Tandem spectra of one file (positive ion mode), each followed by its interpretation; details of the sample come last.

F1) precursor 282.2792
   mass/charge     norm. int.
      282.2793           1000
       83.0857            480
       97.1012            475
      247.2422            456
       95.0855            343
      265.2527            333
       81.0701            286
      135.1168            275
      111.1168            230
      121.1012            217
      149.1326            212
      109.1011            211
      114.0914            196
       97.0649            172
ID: The ion is C18H36NO+. Possibly formed in the source. Elutes at 675 s.
Assigned peaks: m/z 81.0701 C6H9+; m/z 83.0857 C6H11+ loss of C12H25NO; m/z 95.0855 C7H11+ loss of C11H25NO; m/z 97.0649 C6H9O+ loss of C12H27N; m/z 97.1012 C7H13+ loss of C11H23NO; m/z 109.1011 C8H13+ loss of C10H23NO; m/z 111.1168 C8H15+ loss of C10H21NO; m/z 114.0914 C6H12NO+ loss of C12H24; m/z 121.1012 C9H13+ loss of C9H23NO; m/z 135.1168 C10H15+ loss of C8H21NO; m/z 149.1326 C11H17+ loss of C7H19NO; m/z 247.2422 C18H31+ loss of H2O + NH3; m/z 265.2527 C18H33O+ loss of NH3; m/z 282.2793 precursor

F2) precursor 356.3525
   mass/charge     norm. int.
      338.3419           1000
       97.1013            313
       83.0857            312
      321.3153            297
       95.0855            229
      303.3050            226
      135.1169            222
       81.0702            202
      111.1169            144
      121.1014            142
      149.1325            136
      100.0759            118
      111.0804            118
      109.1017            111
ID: The ion is C22H46NO2+. Elutes at 673 s.
Assigned peaks: m/z 81.0702 C6H9+; m/z 83.0857 C6H11+; m/z 95.0855 C7H11+; m/z 97.1013 C7H13+; m/z 100.0759 C5H10NO+; m/z 109.1017 C8H13+; m/z 111.0804 C7H11O+; m/z 111.1169 C8H15+; m/z 121.1014 C9H13+; m/z 135.1169 C10H15+; m/z 149.1325 C11H17+; m/z 303.3050 C22H39+ loss of 2 H2O + NH3; m/z 321.3153 C22H41O+ loss of H2O + NH3; m/z 338.3419 C22H44NO+ loss of H2O

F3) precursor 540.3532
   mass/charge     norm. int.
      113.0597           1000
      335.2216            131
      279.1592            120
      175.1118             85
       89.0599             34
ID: Ion formula probably C29H50NO8+. Elutes at 674 s.
Assigned peaks: m/z 113.0597 C6H9O2+; m/z 175.1118 C12H15O+; m/z 279.1592 C16H23O4+; m/z 335.2216 C20H31O4+

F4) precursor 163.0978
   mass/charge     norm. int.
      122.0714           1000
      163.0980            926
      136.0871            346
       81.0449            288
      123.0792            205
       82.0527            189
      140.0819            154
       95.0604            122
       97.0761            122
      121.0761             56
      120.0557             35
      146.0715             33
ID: The ion is C8H11N4+. Elutes at 685 s.
Assigned peaks: m/z 81.0449 C4H5N2+ loss of C4H6N2; m/z 95.0604 C5H7N2+ loss of C3H4N2; m/z 97.0761 C5H9N2+ loss of C3H2N2; m/z 121.0761 C7H9N2+ loss of CH2N2; m/z 122.0714 C6H8N3+ loss of C2H3N; m/z 123.0792 C6H9N3+•; m/z 136.0871 C7H10N3+ loss of HCN; m/z 163.0980 precursor

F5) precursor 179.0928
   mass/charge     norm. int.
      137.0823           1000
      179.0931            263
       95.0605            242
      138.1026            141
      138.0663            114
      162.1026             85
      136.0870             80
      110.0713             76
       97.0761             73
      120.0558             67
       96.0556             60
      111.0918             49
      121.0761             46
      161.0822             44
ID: The ion is C8H11N4O+. Elutes at 694 s.
Assigned peaks: m/z 95.0605 C5H7N2+ loss of C3H4N2O; m/z 96.0556 C4H6N3+ loss of C4H5NO; m/z 97.0761 C5H9N2+ loss of C3H2N2O; m/z 110.0713 C5H8N3+ loss of C3H3NO; m/z 111.0918 C6H11N2+ loss of C2N2O; m/z 120.0558 C6H6N3+ loss of C2H5NO; m/z 121.0761 C7H9N2+ loss of CH2N2O; m/z 136.0870 C7H10N3+ loss of HNCO; m/z 137.0823 C6H9N4+ loss of C2H2O; m/z 138.0663 C6H8N3O+ loss of C2H3N; m/z 161.0822 C8H9N4+ loss of H2O; m/z 179.0931 precursor

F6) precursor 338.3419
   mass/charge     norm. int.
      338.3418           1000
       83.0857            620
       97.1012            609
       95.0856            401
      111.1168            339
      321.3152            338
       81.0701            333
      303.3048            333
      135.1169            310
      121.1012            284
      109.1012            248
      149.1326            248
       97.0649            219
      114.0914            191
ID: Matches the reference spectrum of FA 22:1 amide: C22H43NO, ion [M+H]+. The chain is known only by its carbons and double bonds. Co-elutes with F2, which gives this ion as a fragment: possibly formed in the source. Elutes at 670 s.
Assigned peaks: m/z 81.0701 C6H9+; m/z 83.0857 C6H11+; m/z 95.0856 C7H11+; m/z 97.0649 C6H9O+; m/z 97.1012 C7H13+; m/z 109.1012 C8H13+; m/z 111.1168 C8H15+; m/z 114.0914 C6H12NO+; m/z 121.1012 C9H13+; m/z 135.1169 C10H15+; m/z 149.1326 C11H17+ loss of C11H27NO; m/z 303.3048 C22H39+ loss of H2O + NH3; m/z 321.3152 C22H41O+ loss of NH3; m/z 338.3418 precursor

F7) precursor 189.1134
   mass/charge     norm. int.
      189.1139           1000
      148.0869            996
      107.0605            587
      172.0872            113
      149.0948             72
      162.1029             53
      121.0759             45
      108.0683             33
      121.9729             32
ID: The ion is C10H13N4+. Elutes at 719 s.
Assigned peaks: m/z 107.0605 C6H7N2+ loss of C4H6N2; m/z 121.0759 C7H9N2+ loss of C3H4N2; m/z 148.0869 C8H10N3+ loss of C2H3N; m/z 162.1029 C9H12N3+ loss of HCN; m/z 172.0872 C10H10N3+ loss of NH3; m/z 189.1139 precursor

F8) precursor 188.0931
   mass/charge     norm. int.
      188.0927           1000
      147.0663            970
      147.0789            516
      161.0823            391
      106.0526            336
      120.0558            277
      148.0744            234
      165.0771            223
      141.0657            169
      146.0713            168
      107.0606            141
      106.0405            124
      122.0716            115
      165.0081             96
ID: The ion is C9H10N5+. Elutes at 699 s.
Assigned peaks: m/z 106.0405 C5H4N3+ loss of C4H6N2; m/z 106.0526 C6H6N2+•; m/z 107.0606 C6H7N2+ loss of C3H3N3; m/z 120.0558 C6H6N3+ loss of C3H4N2; m/z 122.0716 C6H8N3+ loss of C3H2N2; m/z 146.0713 C8H8N3+ loss of CH2N2; m/z 147.0663 C7H7N4+ loss of C2H3N; m/z 147.0789 C8H9N3+•; m/z 148.0744 C7H8N4+•; m/z 161.0823 C8H9N4+ loss of HCN; m/z 188.0927 precursor

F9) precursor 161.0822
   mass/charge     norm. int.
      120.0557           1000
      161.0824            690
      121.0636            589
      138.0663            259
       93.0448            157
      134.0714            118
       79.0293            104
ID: The ion is C8H9N4+. Elutes at 681 s.
Assigned peaks: m/z 79.0293 C4H3N2+ loss of C4H6N2; m/z 93.0448 C5H5N2+ loss of C3H4N2; m/z 120.0557 C6H6N3+ loss of C2H3N; m/z 121.0636 C6H7N3+•; m/z 134.0714 C7H8N3+ loss of HCN; m/z 161.0824 precursor

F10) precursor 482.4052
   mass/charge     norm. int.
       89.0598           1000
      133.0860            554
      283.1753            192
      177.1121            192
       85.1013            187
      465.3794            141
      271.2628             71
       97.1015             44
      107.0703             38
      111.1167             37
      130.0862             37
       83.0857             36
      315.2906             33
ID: Ion C25H56NO7+, likely [M+NH4]+ of C25H52O7; structure open. Elutes at 668 s.
Assigned peaks: m/z 85.1013 C6H13+; m/z 97.1015 C7H13+; m/z 283.1753 C12H27O7+ loss of C13H29N; m/z 465.3794 C25H53O7+ loss of NH3
Ranked candidates for C25H52O7 [M+NH4]+: CCCCCCCCCCCCCOCCOCCOCCOCCOCCOCCO, p=0.30; CC(C)CCCCCCCCCCOCCOCCOCCOCCOCCOCCO, p=0.12; other, p=0.58

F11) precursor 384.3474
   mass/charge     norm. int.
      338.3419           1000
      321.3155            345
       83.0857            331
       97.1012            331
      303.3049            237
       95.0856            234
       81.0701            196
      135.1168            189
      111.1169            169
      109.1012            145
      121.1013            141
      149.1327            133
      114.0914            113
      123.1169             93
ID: Ion C23H46NO3+, likely [M+H]+ of C23H45NO3; structure open. Elutes at 691 s.
Assigned peaks: m/z 81.0701 C6H9+; m/z 83.0857 C6H11+; m/z 95.0856 C7H11+; m/z 97.1012 C7H13+; m/z 109.1012 C8H13+; m/z 111.1169 C8H15+; m/z 114.0914 C6H12NO+; m/z 121.1013 C9H13+; m/z 123.1169 C9H15+; m/z 135.1168 C10H15+; m/z 149.1327 C11H17+; m/z 303.3049 C22H39+ loss of CH7NO3; m/z 321.3155 C22H41O+ loss of CH5NO2; m/z 338.3419 C22H44NO+ loss of CH2O2
Ranked candidates for C23H45NO3 [M+H]+: 23-amino-23-oxotricosanoic acid, NC(=O)CCCCCCCCCCCCCCCCCCCCCC(=O)O, p=0.14; other, p=0.86

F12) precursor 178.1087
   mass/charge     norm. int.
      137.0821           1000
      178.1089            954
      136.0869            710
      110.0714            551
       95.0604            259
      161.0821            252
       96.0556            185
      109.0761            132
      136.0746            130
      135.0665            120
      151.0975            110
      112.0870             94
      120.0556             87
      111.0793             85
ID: The ion is C8H12N5+. Elutes at 717 s.
Assigned peaks: m/z 95.0604 C5H7N2+ loss of C3H5N3; m/z 96.0556 C4H6N3+ loss of C4H6N2; m/z 109.0761 C6H9N2+ loss of C2H3N3; m/z 110.0714 C5H8N3+ loss of C3H4N2; m/z 112.0870 C5H10N3+ loss of C3H2N2; m/z 120.0556 C6H6N3+ loss of C2H6N2; m/z 135.0665 C6H7N4+ loss of C2H5N; m/z 136.0746 C6H8N4+•; m/z 136.0869 C7H10N3+ loss of CH2N2; m/z 137.0821 C6H9N4+ loss of C2H3N; m/z 151.0975 C7H11N4+ loss of HCN; m/z 161.0821 C8H9N4+ loss of NH3; m/z 178.1089 precursor

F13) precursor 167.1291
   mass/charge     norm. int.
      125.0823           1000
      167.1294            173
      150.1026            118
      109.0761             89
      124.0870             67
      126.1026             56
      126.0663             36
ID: The ion is C8H15N4+. Elutes at 724 s.
Assigned peaks: m/z 109.0761 C6H9N2+ loss of C2H6N2; m/z 124.0870 C6H10N3+ loss of C2H5N; m/z 125.0823 C5H9N4+ loss of C3H6; m/z 126.1026 C6H12N3+ loss of C2H3N; m/z 150.1026 C8H12N3+ loss of NH3; m/z 167.1294 precursor

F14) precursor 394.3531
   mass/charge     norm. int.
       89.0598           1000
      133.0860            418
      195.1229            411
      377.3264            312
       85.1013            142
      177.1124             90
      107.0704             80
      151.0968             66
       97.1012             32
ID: Ion C21H48NO5+, likely [M+NH4]+ of C21H44O5; structure open. Likely class: Organooxygen compounds. Elutes at 669 s.
Assigned peaks: m/z 85.1013 C6H13+; m/z 107.0704 C4H11O3+; m/z 151.0968 C6H15O4+; m/z 195.1229 C8H19O5+ loss of C13H29N; m/z 377.3264 C21H45O5+ loss of NH3
Ranked candidates for C21H44O5 [M+NH4]+: 2-[2-[2-(2-tridecoxyethoxy)ethoxy]ethoxy]ethanol, CCCCCCCCCCCCCOCCOCCOCCOCCO, p=0.13; 2-[2-[2-(2-tridecan-7-yloxyethoxy)ethoxy]ethoxy]ethanol, CCCCCCC(CCCCCC)OCCOCCOCCOCCO, p=0.06; CCCCCCCCCCCC(C)OCCOCCOCCOCCO (in silico), p=0.04; other, p=0.77

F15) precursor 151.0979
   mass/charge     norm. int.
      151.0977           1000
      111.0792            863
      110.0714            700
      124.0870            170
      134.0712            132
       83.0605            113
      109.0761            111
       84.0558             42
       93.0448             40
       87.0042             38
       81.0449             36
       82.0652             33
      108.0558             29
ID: The ion is C7H11N4+. Elutes at 719 s.
Assigned peaks: m/z 81.0449 C4H5N2+ loss of C3H6N2; m/z 83.0605 C4H7N2+ loss of C3H4N2; m/z 84.0558 C3H6N3+ loss of C4H5N; m/z 93.0448 C5H5N2+ loss of C2H6N2; m/z 109.0761 C6H9N2+ loss of CH2N2; m/z 110.0714 C5H8N3+ loss of C2H3N; m/z 124.0870 C6H10N3+ loss of HCN; m/z 134.0712 C7H8N3+ loss of NH3; m/z 151.0977 precursor

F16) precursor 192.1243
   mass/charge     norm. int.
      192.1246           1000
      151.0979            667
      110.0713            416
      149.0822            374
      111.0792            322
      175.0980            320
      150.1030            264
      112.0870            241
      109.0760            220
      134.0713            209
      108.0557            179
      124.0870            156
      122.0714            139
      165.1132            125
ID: The ion is C9H14N5+. Elutes at 676 s.
Assigned peaks: m/z 108.0557 C5H6N3+ loss of C4H8N2; m/z 109.0760 C6H9N2+ loss of C3H5N3; m/z 110.0713 C5H8N3+ loss of C4H6N2; m/z 112.0870 C5H10N3+ loss of C4H4N2; m/z 122.0714 C6H8N3+ loss of C3H6N2; m/z 124.0870 C6H10N3+ loss of C3H4N2; m/z 134.0713 C7H8N3+ loss of C2H6N2; m/z 149.0822 C7H9N4+ loss of C2H5N; m/z 150.1030 C8H12N3+ loss of CH2N2; m/z 151.0979 C7H11N4+ loss of C2H3N; m/z 165.1132 C8H13N4+ loss of HCN; m/z 175.0980 C9H11N4+ loss of NH3; m/z 192.1246 precursor

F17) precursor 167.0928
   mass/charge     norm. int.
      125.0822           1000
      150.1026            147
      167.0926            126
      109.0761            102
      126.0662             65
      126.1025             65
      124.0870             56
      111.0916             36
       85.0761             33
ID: Ion C7H11N4O+, likely [M+H]+ of C7H10N4O; structure open. Elutes at 704 s.
Assigned peaks: m/z 109.0761 C6H9N2+ loss of CH2N2O; m/z 124.0870 C6H10N3+ loss of HNCO; m/z 125.0822 C5H9N4+ loss of C2H2O; m/z 126.0662 C5H8N3O+ loss of C2H3N; m/z 167.0926 precursor
Ranked candidates for C7H10N4O [M+H]+: CC(=O)Nc1nc(C)nc(C)n1 (in silico), p=0.06; CC(=O)Nc1nnc(C)c(C)n1 (in silico), p=0.05; N-[6-(methylamino)pyrimidin-4-yl]acetamide, CNc1cc(NC(C)=O)ncn1, p=0.04; other, p=0.85

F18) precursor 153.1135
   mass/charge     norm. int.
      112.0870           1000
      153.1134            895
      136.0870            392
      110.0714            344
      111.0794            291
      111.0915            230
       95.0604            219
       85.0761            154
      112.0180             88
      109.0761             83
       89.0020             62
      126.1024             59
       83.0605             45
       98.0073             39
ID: The ion is C7H13N4+. Elutes at 716 s.
Assigned peaks: m/z 83.0605 C4H7N2+ loss of C3H6N2; m/z 85.0761 C4H9N2+ loss of C3H4N2; m/z 95.0604 C5H7N2+ loss of C2H6N2; m/z 109.0761 C6H9N2+ loss of CH4N2; m/z 110.0714 C5H8N3+ loss of C2H5N; m/z 111.0915 C6H11N2+ loss of CH2N2; m/z 112.0870 C5H10N3+ loss of C2H3N; m/z 126.1024 C6H12N3+ loss of HCN; m/z 136.0870 C7H10N3+ loss of NH3; m/z 153.1134 precursor

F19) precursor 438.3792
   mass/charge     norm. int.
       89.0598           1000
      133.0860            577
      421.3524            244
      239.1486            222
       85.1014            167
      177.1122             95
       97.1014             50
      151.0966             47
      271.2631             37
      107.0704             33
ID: Ion C23H52NO6+, likely [M+NH4]+ of C23H48O6; structure open. Elutes at 669 s.
Assigned peaks: m/z 85.1014 C6H13+; m/z 97.1014 C7H13+; m/z 151.0966 C6H15O4+; m/z 239.1486 C10H23O6+ loss of C13H29N; m/z 421.3524 C23H49O6+ loss of NH3
Ranked candidates for C23H48O6 [M+NH4]+: 2-[2-[2-[2-(2-tridecoxyethoxy)ethoxy]ethoxy]ethoxy]ethanol, CCCCCCCCCCCCCOCCOCCOCCOCCOCCO, p=0.30; other, p=0.70

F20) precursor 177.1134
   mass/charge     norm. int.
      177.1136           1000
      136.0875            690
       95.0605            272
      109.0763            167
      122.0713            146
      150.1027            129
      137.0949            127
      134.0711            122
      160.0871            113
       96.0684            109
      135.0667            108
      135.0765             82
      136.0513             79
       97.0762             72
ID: The ion is C9H13N4+. Elutes at 704 s.
Assigned peaks: m/z 95.0605 C5H7N2+ loss of C4H6N2; m/z 97.0762 C5H9N2+ loss of C4H4N2; m/z 109.0763 C6H9N2+ loss of C3H4N2; m/z 122.0713 C6H8N3+ loss of C3H5N; m/z 134.0711 C7H8N3+ loss of C2H5N; m/z 135.0667 C6H7N4+ loss of C3H6; m/z 136.0875 C7H10N3+ loss of C2H3N; m/z 137.0949 C7H11N3+•; m/z 150.1027 C8H12N3+ loss of HCN; m/z 160.0871 C9H10N3+ loss of NH3; m/z 177.1136 precursor

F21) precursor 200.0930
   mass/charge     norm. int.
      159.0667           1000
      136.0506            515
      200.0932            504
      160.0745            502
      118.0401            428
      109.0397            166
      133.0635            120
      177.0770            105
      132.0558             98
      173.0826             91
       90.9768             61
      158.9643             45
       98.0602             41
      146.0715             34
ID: The ion is C10H10N5+. Elutes at 721 s.
Assigned peaks: m/z 118.0401 C6H4N3+ loss of C4H6N2; m/z 132.0558 C7H6N3+ loss of C3H4N2; m/z 133.0635 C7H7N3+•; m/z 159.0667 C8H7N4+ loss of C2H3N; m/z 160.0745 C8H8N4+•; m/z 173.0826 C9H9N4+ loss of HCN; m/z 200.0932 precursor

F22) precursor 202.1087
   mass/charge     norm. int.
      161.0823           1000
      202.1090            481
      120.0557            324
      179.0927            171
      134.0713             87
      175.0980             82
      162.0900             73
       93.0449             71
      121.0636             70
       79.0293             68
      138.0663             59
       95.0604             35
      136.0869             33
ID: The ion is C10H12N5+. Elutes at 705 s.
Assigned peaks: m/z 79.0293 C4H3N2+ loss of C6H9N3; m/z 93.0449 C5H5N2+ loss of C5H7N3; m/z 120.0557 C6H6N3+ loss of C4H6N2; m/z 134.0713 C7H8N3+ loss of C3H4N2; m/z 161.0823 C8H9N4+ loss of C2H3N; m/z 175.0980 C9H11N4+ loss of HCN; m/z 202.1090 precursor

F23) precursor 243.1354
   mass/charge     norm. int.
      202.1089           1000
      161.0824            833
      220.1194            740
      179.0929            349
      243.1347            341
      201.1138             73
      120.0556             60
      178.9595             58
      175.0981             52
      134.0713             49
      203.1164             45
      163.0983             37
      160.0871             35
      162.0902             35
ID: The ion is C12H15N6+. Another ion of the same compound would help confirm this. Elutes at 719 s.
Assigned peaks: m/z 120.0556 C6H6N3+ loss of C6H9N3; m/z 134.0713 C7H8N3+ loss of C5H7N3; m/z 161.0824 C8H9N4+ loss of C4H6N2; m/z 175.0981 C9H11N4+ loss of C3H4N2; m/z 201.1138 C11H13N4+ loss of CH2N2; m/z 202.1089 C10H12N5+ loss of C2H3N; m/z 243.1347 precursor

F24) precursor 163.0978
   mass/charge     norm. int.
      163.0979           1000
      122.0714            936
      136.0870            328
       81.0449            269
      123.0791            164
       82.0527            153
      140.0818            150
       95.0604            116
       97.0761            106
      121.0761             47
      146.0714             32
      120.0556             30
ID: The ion is C8H11N4+. Elutes at 725 s.
Assigned peaks: m/z 81.0449 C4H5N2+ loss of C4H6N2; m/z 95.0604 C5H7N2+ loss of C3H4N2; m/z 97.0761 C5H9N2+ loss of C3H2N2; m/z 121.0761 C7H9N2+ loss of CH2N2; m/z 122.0714 C6H8N3+ loss of C2H3N; m/z 123.0791 C6H9N3+•; m/z 136.0870 C7H10N3+ loss of HCN; m/z 163.0979 precursor

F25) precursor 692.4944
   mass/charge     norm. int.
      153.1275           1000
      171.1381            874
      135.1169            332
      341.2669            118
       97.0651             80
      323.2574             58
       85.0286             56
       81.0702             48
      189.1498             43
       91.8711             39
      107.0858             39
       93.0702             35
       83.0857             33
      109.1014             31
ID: Ion C36H70NO11+, likely [M+NH4]+ of C36H66O11; structure open. Elutes at 693 s.
Assigned peaks: m/z 81.0702 C6H9+; m/z 85.0286 C4H5O2+; m/z 97.0651 C6H9O+; m/z 135.1169 C10H15+; m/z 153.1275 C10H17O+; m/z 171.1381 C10H19O2+; m/z 323.2574 C20H35O3+
Ranked candidates for C36H66O11 [M+NH4]+: CCCCCCCC(CC(=O)O)OC(=O)CC(CCCCCCC)OC(=O)CC(CCCCCCC)OC1OC(C)C(O)C(O)C1O (in silico), p=0.15; other, p=0.85

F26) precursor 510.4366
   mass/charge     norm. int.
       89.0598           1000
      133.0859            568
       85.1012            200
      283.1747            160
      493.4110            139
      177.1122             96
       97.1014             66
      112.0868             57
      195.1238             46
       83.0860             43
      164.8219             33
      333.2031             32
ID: Ion C27H60NO7+, likely [M+NH4]+ of C27H56O7; structure open. Likely class: Organooxygen compounds. Elutes at 697 s.
Assigned peaks: m/z 83.0860 C6H11+; m/z 85.1012 C6H13+; m/z 97.1014 C7H13+; m/z 195.1238 C8H19O5+; m/z 283.1747 C12H27O7+; m/z 493.4110 C27H57O7+ loss of NH3
Ranked candidates for C27H56O7 [M+NH4]+: CCCCCCCCCCCCCCCOCCOCCOCCOCCOCCOCCO, p=0.50; other, p=0.50

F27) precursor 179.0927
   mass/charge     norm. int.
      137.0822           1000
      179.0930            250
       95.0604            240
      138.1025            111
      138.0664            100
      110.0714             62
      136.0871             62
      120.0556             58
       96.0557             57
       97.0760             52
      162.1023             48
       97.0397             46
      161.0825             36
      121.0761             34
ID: The ion is C8H11N4O+. Elutes at 668 s.
Assigned peaks: m/z 95.0604 C5H7N2+ loss of C3H4N2O; m/z 96.0557 C4H6N3+ loss of C4H5NO; m/z 97.0397 C4H5N2O+ loss of C4H6N2; m/z 97.0760 C5H9N2+ loss of C3H2N2O; m/z 110.0714 C5H8N3+ loss of C3H3NO; m/z 120.0556 C6H6N3+ loss of C2H5NO; m/z 136.0871 C7H10N3+ loss of HNCO; m/z 137.0822 C6H9N4+ loss of C2H2O; m/z 138.0664 C6H8N3O+ loss of C2H3N; m/z 179.0930 precursor

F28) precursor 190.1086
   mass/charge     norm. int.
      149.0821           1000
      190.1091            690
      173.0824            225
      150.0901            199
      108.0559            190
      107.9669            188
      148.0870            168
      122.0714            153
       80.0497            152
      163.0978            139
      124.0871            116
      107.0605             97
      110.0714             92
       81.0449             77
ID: The ion is C9H12N5+. Elutes at 724 s.
Assigned peaks: m/z 80.0497 C5H6N+ loss of C4H6N4; m/z 81.0449 C4H5N2+ loss of C5H7N3; m/z 107.0605 C6H7N2+ loss of C3H5N3; m/z 108.0559 C5H6N3+ loss of C4H6N2; m/z 110.0714 C5H8N3+ loss of C4H4N2; m/z 122.0714 C6H8N3+ loss of C3H4N2; m/z 124.0871 C6H10N3+ loss of C3H2N2; m/z 148.0870 C8H10N3+ loss of CH2N2; m/z 149.0821 C7H9N4+ loss of C2H3N; m/z 150.0901 C7H10N4+•; m/z 163.0978 C8H11N4+ loss of HCN; m/z 173.0824 C9H9N4+ loss of NH3; m/z 190.1091 precursor

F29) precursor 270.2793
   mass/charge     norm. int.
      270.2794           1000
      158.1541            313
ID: The ion is C17H36NO+. Elutes at 674 s.
Assigned peaks: m/z 158.1541 C9H20NO+ loss of C8H16; m/z 270.2794 precursor
Ranked candidates for C17H35NO [M+H]+: N-octylnonanamide, CCCCCCCCNC(=O)CCCCCCCC, p=0.21; other, p=0.79

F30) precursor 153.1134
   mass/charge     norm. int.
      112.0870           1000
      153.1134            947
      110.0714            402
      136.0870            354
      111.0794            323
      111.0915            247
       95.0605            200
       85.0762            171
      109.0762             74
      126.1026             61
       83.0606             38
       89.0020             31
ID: The ion is C7H13N4+. Elutes at 679 s.
Assigned peaks: m/z 85.0762 C4H9N2+ loss of C3H4N2; m/z 95.0605 C5H7N2+ loss of C2H6N2; m/z 109.0762 C6H9N2+ loss of CH4N2; m/z 110.0714 C5H8N3+ loss of C2H5N; m/z 111.0915 C6H11N2+ loss of CH2N2; m/z 112.0870 C5H10N3+ loss of C2H3N; m/z 126.1026 C6H12N3+ loss of HCN; m/z 136.0870 C7H10N3+ loss of NH3; m/z 153.1134 precursor

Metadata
Source given for the study: environmental samples
Instrument: Q Exactive
Preparation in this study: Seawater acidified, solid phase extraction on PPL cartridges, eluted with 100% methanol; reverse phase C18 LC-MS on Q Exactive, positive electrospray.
Extract: solid phase extraction (PPL), methanol
Method: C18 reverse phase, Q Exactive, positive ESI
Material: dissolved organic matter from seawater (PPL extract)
Dataset: Lab ETNP 2017 and 2018
